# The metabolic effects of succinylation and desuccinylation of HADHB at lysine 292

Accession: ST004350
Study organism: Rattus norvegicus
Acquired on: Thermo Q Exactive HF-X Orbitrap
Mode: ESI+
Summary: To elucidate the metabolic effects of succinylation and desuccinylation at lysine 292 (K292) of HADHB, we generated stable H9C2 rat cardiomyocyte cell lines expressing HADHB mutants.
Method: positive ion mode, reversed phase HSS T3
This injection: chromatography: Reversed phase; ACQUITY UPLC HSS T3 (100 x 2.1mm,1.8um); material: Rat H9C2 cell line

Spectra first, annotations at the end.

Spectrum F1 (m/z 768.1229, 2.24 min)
# ABUNDANT, >25%
70.066 [C4H8N+],136.062 [C5H6N5+],261.129
# LESS ABUNDANT, 5-25%
84.081 [C5H10N+],88.022 [C3H6NS+],97.028 [C5H5O2+],110.071 [C5H8N3+],129.102,132.049 [C5H10NOS+],142.087 [C7H12NO2+],159.058,216.992,301.016,301.050,330.219,352.826,559.924,644.875
Spectrum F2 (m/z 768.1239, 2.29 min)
# ABUNDANT, >25%
70.066 [C4H8N+],136.063,261.128
# LESS ABUNDANT, 5-25%
57.927,84.081 [C5H10N+],86.096 [C5H12N+],88.022 [C3H6NS+],97.028 [C5H5O2+],100.047,129.102,132.047 [C5H10NOS+],184.097,270.339,300.999,301.022,301.050,528.459,541.597
Spectrum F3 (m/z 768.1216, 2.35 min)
# ABUNDANT, >25%
70.066 [C4H8N+],136.062 [C5H6N5+],261.128
# LESS ABUNDANT, 5-25%
66.922,84.045 [C4H6NO+],84.082 [C5H10N+],86.097 [C5H12N+],88.022 [C3H6NS+],97.029 [C5H5O2+],99.056 [C4H7N2O+],110.071 [C5H8N3+],129.102,132.047 [C5H10NOS+],142.087 [C7H12NO2+],159.060,230.121,262.128,301.038,701.454
Spectrum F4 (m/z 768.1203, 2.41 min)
# ABUNDANT, >25%
70.066,136.062 [C5H6N5+],261.128
# LESS ABUNDANT, 5-25%
84.044,84.081,86.097,88.022 [C3H6NS+],97.029 [C5H5O2+],114.038 [C5H8NS+],129.102,132.049 [C5H10NOS+],134.132,159.060,178.079,184.097,267.156,282.894,301.038,406.862
Spectrum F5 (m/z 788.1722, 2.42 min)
# ABUNDANT, >25%
70.066 [C4H8N+],84.081 [C5H10N+],129.102,136.062 [C5H6N5+],159.060,301.038,317.151
# LESS ABUNDANT, 5-25%
69.062,74.061 [C3H8NO+],84.045 [C4H6NO+],86.097 [C5H12N+],97.029 [C5H5O2+],99.056 [C4H7N2O+],102.055 [C4H8NO2+],103.133,110.072,136.074,141.101,215.086,259.075,261.128,361.145
Spectrum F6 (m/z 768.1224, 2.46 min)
# ABUNDANT, >25%
70.066,136.062 [C5H6N5+],261.128
# LESS ABUNDANT, 5-25%
72.045 [C3H6NO+],72.081,84.045,84.081,86.097,88.022 [C3H6NS+],97.029 [C5H5O2+],99.056 [C4H7N2O+],110.072,115.087,124.076 [C7H10NO+],129.102,132.047 [C5H10NOS+],142.087 [C7H12NO2+],159.060,243.115,301.044,428.041,746.054
Spectrum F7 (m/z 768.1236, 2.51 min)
# ABUNDANT, >25%
70.066,136.062 [C5H6N5+],261.127
# LESS ABUNDANT, 5-25%
72.045 [C3H6NO+],72.081,84.045,84.082,86.097,88.022 [C3H6NS+],99.056 [C4H7N2O+],102.055,110.072,114.038 [C5H8NS+],127.086,129.102,132.047 [C5H10NOS+],142.085,159.060,184.097,243.115,301.033,428.032
Spectrum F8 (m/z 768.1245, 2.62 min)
# ABUNDANT, >25%
70.066 [C4H8N+],84.082 [C5H10N+],136.062 [C5H6N5+],261.128
# LESS ABUNDANT, 5-25%
72.045 [C3H6NO+],72.081 [C4H10N+],84.045 [C4H6NO+],86.097 [C5H12N+],88.022 [C3H6NS+],97.029 [C5H5O2+],99.055 [C4H7N2O+],102.055 [C4H8NO2+],110.072,120.082,129.103,132.047 [C5H10NOS+],142.087 [C7H12NO2+],159.058,209.092,243.115,262.128,301.022
Spectrum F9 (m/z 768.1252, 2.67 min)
# ABUNDANT, >25%
70.066 [C4H8N+],84.081 [C5H10N+],136.062 [C5H6N5+],261.128
# LESS ABUNDANT, 5-25%
72.045 [C3H6NO+],72.081 [C4H10N+],84.045 [C4H6NO+],86.097 [C5H12N+],88.022 [C3H6NS+],97.029 [C5H5O2+],99.056 [C4H7N2O+],102.055 [C4H8NO2+],110.072,115.087 [C5H11N2O+],127.086,129.103,132.047 [C5H10NOS+],136.074,142.085,159.058,184.097,301.044
Spectrum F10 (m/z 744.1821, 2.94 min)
# ABUNDANT, >25%
70.066 [C4H8N+],84.081 [C5H10N+],129.102,136.062 [C5H6N5+],159.058 [C6H11N2OS+],317.151
# LESS ABUNDANT, 5-25%
57.034 [C3H5O+],72.082 [C4H10N+],84.045 [C4H6NO+],86.097 [C5H12N+],88.021 [C3H6NS+],99.055 [C4H7N2O+],110.071 [C5H8N3+],114.037 [C5H8NS+],132.047 [C5H10NOS+],142.085,175.054,184.097,212.104 [C9H14N3O3+],215.083,261.124,348.066
Spectrum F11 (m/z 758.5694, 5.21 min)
# ABUNDANT, >25%
86.097 [C5H12N+],184.073 [C5H15NO4P+]
# LESS ABUNDANT, 5-25%
60.081 [C3H10N+],70.066 [C4H8N+],72.081 [C4H10N+],73.029 [C3H5O2+],73.048,84.045 [C4H6NO+],84.082 [C5H10N+],89.061,91.058,110.071,124.999 [C2H6O4P+],129.102,149.046 [C5H9O5+],167.055,225.043,239.096,299.063,301.033,359.033
# LOW ABUNDANCE, <5%
120.082
Spectrum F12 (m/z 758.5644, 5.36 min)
# ABUNDANT, >25%
73.029 [C3H5O2+],86.097 [C5H12N+],89.060,184.073 [C5H15NO4P+]
# LESS ABUNDANT, 5-25%
58.042,70.066 [C4H8N+],73.048,73.066 [C4H9O+],80.055,84.081 [C5H10N+],87.045 [C4H7O2+],91.058,102.067,124.080,125.000 [C2H6O4P+],129.102,133.086,167.055,177.111,299.063
# LOW ABUNDANCE, <5%
72.081 [C4H10N+],301.016
Spectrum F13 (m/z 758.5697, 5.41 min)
# ABUNDANT, >25%
86.097 [C5H12N+],184.073 [C5H15NO4P+]
# LESS ABUNDANT, 5-25%
70.066 [C4H8N+],73.029 [C3H5O2+],73.048,84.081 [C5H10N+],87.045 [C4H7O2+],89.060,91.058,124.999 [C2H6O4P+],133.086,167.055,299.061,301.033,359.025
# LOW ABUNDANCE, <5%
60.081 [C3H10N+],72.081,110.072,129.102,136.076,149.046 [C5H9O5+],225.043
Spectrum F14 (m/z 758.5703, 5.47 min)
# ABUNDANT, >25%
86.097 [C5H12N+],184.073 [C5H15NO4P+]
# LESS ABUNDANT, 5-25%
70.066 [C4H8N+],73.029 [C3H5O2+],84.081 [C5H10N+],89.060,125.000 [C2H6O4P+],299.063
# LOW ABUNDANCE, <5%
60.081 [C3H10N+],72.081,73.048,84.045,87.045,91.058,129.102,133.086,136.076,167.055,185.077,301.016,301.055,359.025
Spectrum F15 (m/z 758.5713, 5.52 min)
# ABUNDANT, >25%
86.097 [C5H12N+],184.073 [C5H15NO4P+]
# LESS ABUNDANT, 5-25%
70.066 [C4H8N+],124.999 [C2H6O4P+]
# LOW ABUNDANCE, <5%
60.081 [C3H10N+],72.081,73.029,73.047,84.081,89.060,91.058,120.082,129.102,149.046,167.055,185.077,225.043,299.063,301.033
Spectrum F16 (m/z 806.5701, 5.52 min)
# ABUNDANT, >25%
86.097 [C5H12N+],184.073 [C5H15NO4P+]
# LESS ABUNDANT, 5-25%
58.042,70.066 [C4H8N+],72.081 [C4H10N+],73.029 [C3H5O2+],84.045 [C4H6NO+],84.081 [C5H10N+],87.044 [C4H7O2+],89.060,120.082,124.999 [C2H6O4P+],129.102,142.051 [C6H8NO3+],301.016,301.055
# LOW ABUNDANCE, <5%
60.081 [C3H10N+],313.758,480.165
Spectrum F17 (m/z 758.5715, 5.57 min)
# ABUNDANT, >25%
86.097 [C5H12N+],184.072 [C9H12O4+•]
# LESS ABUNDANT, 5-25%
60.081 [C3H10N+],125.000 [C2H6O4P+]
# LOW ABUNDANCE, <5%
70.066 [C4H8N+],72.081,73.048,84.082 [C5H10N+],89.061,91.058,104.108,129.103,167.057,185.077,299.063,301.044
Spectrum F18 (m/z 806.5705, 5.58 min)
# ABUNDANT, >25%
86.097 [C5H12N+],184.073 [C5H15NO4P+]
# LESS ABUNDANT, 5-25%
60.081 [C3H10N+],70.066 [C4H8N+],72.081 [C4H10N+],84.082 [C5H10N+],110.072,120.082,124.999 [C2H6O4P+],129.102,301.050
# LOW ABUNDANCE, <5%
84.045,89.061,142.051,199.255,236.267,328.819,494.885,617.575
Spectrum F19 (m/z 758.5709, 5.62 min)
# ABUNDANT, >25%
184.073 [C5H15NO4P+]
# LESS ABUNDANT, 5-25%
60.081 [C3H10N+],86.097 [C5H12N+],125.001 [C2H6O4P+]
# LOW ABUNDANCE, <5%
70.066 [C4H8N+],73.048,84.045,84.082,91.058,129.103,136.076,185.077,299.063,301.027
Spectrum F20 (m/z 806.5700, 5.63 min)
# ABUNDANT, >25%
86.097 [C5H12N+],184.073 [C5H15NO4P+]
# LESS ABUNDANT, 5-25%
70.066 [C4H8N+],84.082 [C5H10N+],110.071,124.999 [C2H6O4P+],129.102,301.033
# LOW ABUNDANCE, <5%
60.081 [C3H10N+],72.081,84.044 [C4H6NO+],120.082,524.259
Spectrum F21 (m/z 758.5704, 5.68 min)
# ABUNDANT, >25%
184.073 [C5H15NO4P+]
# LESS ABUNDANT, 5-25%
86.097 [C5H12N+],125.000 [C2H6O4P+]
# LOW ABUNDANCE, <5%
60.081 [C3H10N+],70.066 [C4H8N+],73.048,84.082,91.058,185.077,299.063,301.027
Spectrum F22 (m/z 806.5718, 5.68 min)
# ABUNDANT, >25%
86.097 [C5H12N+],184.073 [C5H15NO4P+]
# LESS ABUNDANT, 5-25%
70.066 [C4H8N+],72.081 [C4H10N+],84.081 [C5H10N+],124.999 [C2H6O4P+],129.102,301.038
# LOW ABUNDANCE, <5%
60.081,98.984,104.108 [C5H14NO+],120.082,179.819,306.679,353.318,494.413,511.123
Spectrum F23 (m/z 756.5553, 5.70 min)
# ABUNDANT, >25%
86.097 [C5H12N+],184.073 [C5H15NO4P+]
# LESS ABUNDANT, 5-25%
70.066 [C4H8N+],72.081 [C4H10N+],84.081 [C5H10N+],110.071,124.999 [C2H6O4P+],129.102,301.010,301.050
# LOW ABUNDANCE, <5%
60.081 [C3H10N+],84.045 [C4H6NO+],120.080,161.977,525.240,538.727
Spectrum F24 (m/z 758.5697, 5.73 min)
# ABUNDANT, >25%
184.073 [C5H15NO4P+]
# LESS ABUNDANT, 5-25%
86.097 [C5H12N+],124.999 [C2H6O4P+]
# LOW ABUNDANCE, <5%
60.082,70.066,84.081,129.102,185.077,299.063,301.027
Spectrum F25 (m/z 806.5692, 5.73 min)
# ABUNDANT, >25%
86.097 [C5H12N+],184.073 [C5H15NO4P+]
# LESS ABUNDANT, 5-25%
60.081 [C3H10N+],70.066 [C4H8N+],84.081 [C5H10N+],125.001 [C2H6O4P+],129.102,301.027
# LOW ABUNDANCE, <5%
72.082,74.007,84.045 [C4H6NO+],110.071,120.082,185.077

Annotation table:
F1 (768.1229): [M+H]+ of C21H36N7O16P3S: Coenzyme a, CC(C)(COP(=O)(O)OP(=O)(O)OCC1OC(n2cnc3c(N)ncnc32)C(O)C1OP(=O)(O)O)C(O)C(=O)NCCC(=O)NCCS, or an isomer much like it.
Candidates for C21H36N7O16P3S [M+H]+, with the chance of each: 0.44 Coenzyme a, CC(C)(COP(=O)(O)OP(=O)(O)OCC1OC(n2cnc3c(N)ncnc32)C(O)C1OP(=O)(O)O)C(O)C(=O)NCCC(=O)NCCS; 0.10 CC(C)(COP(=O)(O)OP(=O)(O)OCC1OC(n2cnc3c(N)ncnc32)C(OP(=O)(O)O)C1O)C(O)C(=O)NCCC(=O)NCCS; 0.05 CC(C)(COP(=O)(OCC1OC(n2cnc3c(N)ncnc32)C(O)C1OP(=O)(O)O)OP(=O)(O)O)C(O)C(=O)NCCC(=O)NCCS; 0.41 none of these
F2 (768.1239): [M+H]+ of C21H36N7O16P3S: Coenzyme a, CC(C)(COP(=O)(O)OP(=O)(O)OCC1OC(n2cnc3c(N)ncnc32)C(O)C1OP(=O)(O)O)C(O)C(=O)NCCC(=O)NCCS, or an isomer much like it. Class: Purine nucleotides. Estimated probability 0.97.
Candidates for C21H36N7O16P3S [M+H]+, with the chance of each: 0.45 Coenzyme a, CC(C)(COP(=O)(O)OP(=O)(O)OCC1OC(n2cnc3c(N)ncnc32)C(O)C1OP(=O)(O)O)C(O)C(=O)NCCC(=O)NCCS; 0.10 CC(C)(COP(=O)(O)OP(=O)(O)OCC1OC(n2cnc3c(N)ncnc32)C(OP(=O)(O)O)C1O)C(O)C(=O)NCCC(=O)NCCS; 0.05 CC(C)(COP(=O)(OCC1OC(n2cnc3c(N)ncnc32)C(O)C1OP(=O)(O)O)OP(=O)(O)O)C(O)C(=O)NCCC(=O)NCCS; 0.40 none of these
F3 (768.1216): [M+H]+ of C21H36N7O16P3S: Coenzyme a, CC(C)(COP(=O)(O)OP(=O)(O)OCC1OC(n2cnc3c(N)ncnc32)C(O)C1OP(=O)(O)O)C(O)C(=O)NCCC(=O)NCCS, or an isomer much like it. Class: Purine nucleotides. Estimated probability 0.98.
Candidates for C21H36N7O16P3S [M+H]+, with the chance of each: 0.46 Coenzyme a, CC(C)(COP(=O)(O)OP(=O)(O)OCC1OC(n2cnc3c(N)ncnc32)C(O)C1OP(=O)(O)O)C(O)C(=O)NCCC(=O)NCCS; 0.10 CC(C)(COP(=O)(O)OP(=O)(O)OCC1OC(n2cnc3c(N)ncnc32)C(OP(=O)(O)O)C1O)C(O)C(=O)NCCC(=O)NCCS; 0.05 CC(C)(COP(=O)(OCC1OC(n2cnc3c(N)ncnc32)C(O)C1OP(=O)(O)O)OP(=O)(O)O)C(O)C(=O)NCCC(=O)NCCS; 0.39 none of these
F4 (768.1203): Level 3: C21H36N7O16P3S | [M+H]+ | Coenzyme a or isomer | CC(C)(COP(=O)(O)OP(=O)(O)OCC1OC(n2cnc3c(N)ncnc32)C(O)C1OP(=O)(O)O)C(O)C(=O)NCCC(=O)NCCS
F5 (788.1722): Composition C25H40N7O16P2S+; not identified further. Class: Fatty Acyls.
F6 (768.1224): [M+H]+ of C21H36N7O16P3S. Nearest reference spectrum Coenzyme a, CC(C)(COP(=O)(O)OP(=O)(O)OCC1OC(n2cnc3c(N)ncnc32)C(O)C1OP(=O)(O)O)C(O)C(=O)NCCC(=O)NCCS; the fit is partial, so an isomer is as likely. Class: Nucleosides, nucleotides, and analogues > Purine nucleotides.
F7 (768.1236): Formula C21H36N7O16P3S, ion [M+H]+. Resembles Coenzyme a (CC(C)(COP(=O)(O)OP(=O)(O)OCC1OC(n2cnc3c(N)ncnc32)C(O)C1OP(=O)(O)O)C(O)C(=O)NCCC(=O)NCCS) but not peak for peak; possibly an isomer. (Purine nucleotides)
F8 (768.1245): [M+H]+ of C21H36N7O16P3S: Coenzyme a, CC(C)(COP(=O)(O)OP(=O)(O)OCC1OC(n2cnc3c(N)ncnc32)C(O)C1OP(=O)(O)O)C(O)C(=O)NCCC(=O)NCCS, or an isomer much like it. Class: Purine nucleotides.
Candidates for C21H36N7O16P3S [M+H]+, with the chance of each: 0.46 Coenzyme a, CC(C)(COP(=O)(O)OP(=O)(O)OCC1OC(n2cnc3c(N)ncnc32)C(O)C1OP(=O)(O)O)C(O)C(=O)NCCC(=O)NCCS; 0.10 CC(C)(COP(=O)(O)OP(=O)(O)OCC1OC(n2cnc3c(N)ncnc32)C(OP(=O)(O)O)C1O)C(O)C(=O)NCCC(=O)NCCS; 0.05 CC(C)(COP(=O)(OCC1OC(n2cnc3c(N)ncnc32)C(O)C1OP(=O)(O)O)OP(=O)(O)O)C(O)C(=O)NCCC(=O)NCCS; 0.39 none of these
F9 (768.1252): [M+H]+ of C21H36N7O16P3S: Coenzyme a, CC(C)(COP(=O)(O)OP(=O)(O)OCC1OC(n2cnc3c(N)ncnc32)C(O)C1OP(=O)(O)O)C(O)C(=O)NCCC(=O)NCCS, or an isomer much like it. Class: Purine nucleotides.
Candidates for C21H36N7O16P3S [M+H]+, with the chance of each: 0.45 Coenzyme a, CC(C)(COP(=O)(O)OP(=O)(O)OCC1OC(n2cnc3c(N)ncnc32)C(O)C1OP(=O)(O)O)C(O)C(=O)NCCC(=O)NCCS; 0.10 CC(C)(COP(=O)(O)OP(=O)(O)OCC1OC(n2cnc3c(N)ncnc32)C(OP(=O)(O)O)C1O)C(O)C(=O)NCCC(=O)NCCS; 0.05 CC(C)(COP(=O)(OCC1OC(n2cnc3c(N)ncnc32)C(O)C1OP(=O)(O)O)OP(=O)(O)O)C(O)C(=O)NCCC(=O)NCCS; 0.40 none of these
F10 (744.1821): Composition C24H40N7O14P2S+; not identified further.
F11 (758.5694): [M+H]+ of PC 34:2, C42H80NO8P (rule-based lipid annotation). Only the total of carbons and double bonds is known.
F12 (758.5644): Fragments are those of a phosphatidylcholine. Mass fits PC 34:2, C42H80NO8P, as [M+H]+.
F13 (758.5697): PC 34:2, C42H80NO8P, [M+H]+; phosphatidylcholine by its class-specific fragments.
F14 (758.5703): [M+H]+ of PC 34:2, C42H80NO8P (rule-based lipid annotation).
F15 (758.5713): Lipid: PC 34:2 (C42H80NO8P, [M+H]+). Sum composition; the individual chains are not resolved.
F16 (806.5701): phosphatidylcholine; PC 38:6; C46H80NO8P; [M+H]+.
F17 (758.5715): phosphatidylcholine; PC 34:2; C42H80NO8P; [M+H]+.
F18 (806.5705): [M+H]+ of PC 38:6, C46H80NO8P (rule-based lipid annotation).
F19 (758.5709): PC 34:2, C42H80NO8P, [M+H]+; phosphatidylcholine by its class-specific fragments. Only the total of carbons and double bonds is known.
F20 (806.5700): phosphatidylcholine; PC 38:6; C46H80NO8P; [M+H]+.
F21 (758.5704): Level 3: PC 34:2 | C42H80NO8P | [M+H]+.
F22 (806.5718): [M+H]+ of PC 38:6, C46H80NO8P (rule-based lipid annotation).
F23 (756.5553): Level 3: PC 34:3 | C42H78NO8P | [M+H]+. Only the total of carbons and double bonds is known.
F24 (758.5697): Level 3: PC 34:2 | C42H80NO8P | [M+H]+. Sum composition; the individual chains are not resolved.
F25 (806.5692): phosphatidylcholine; PC 38:6; C46H80NO8P; [M+H]+.
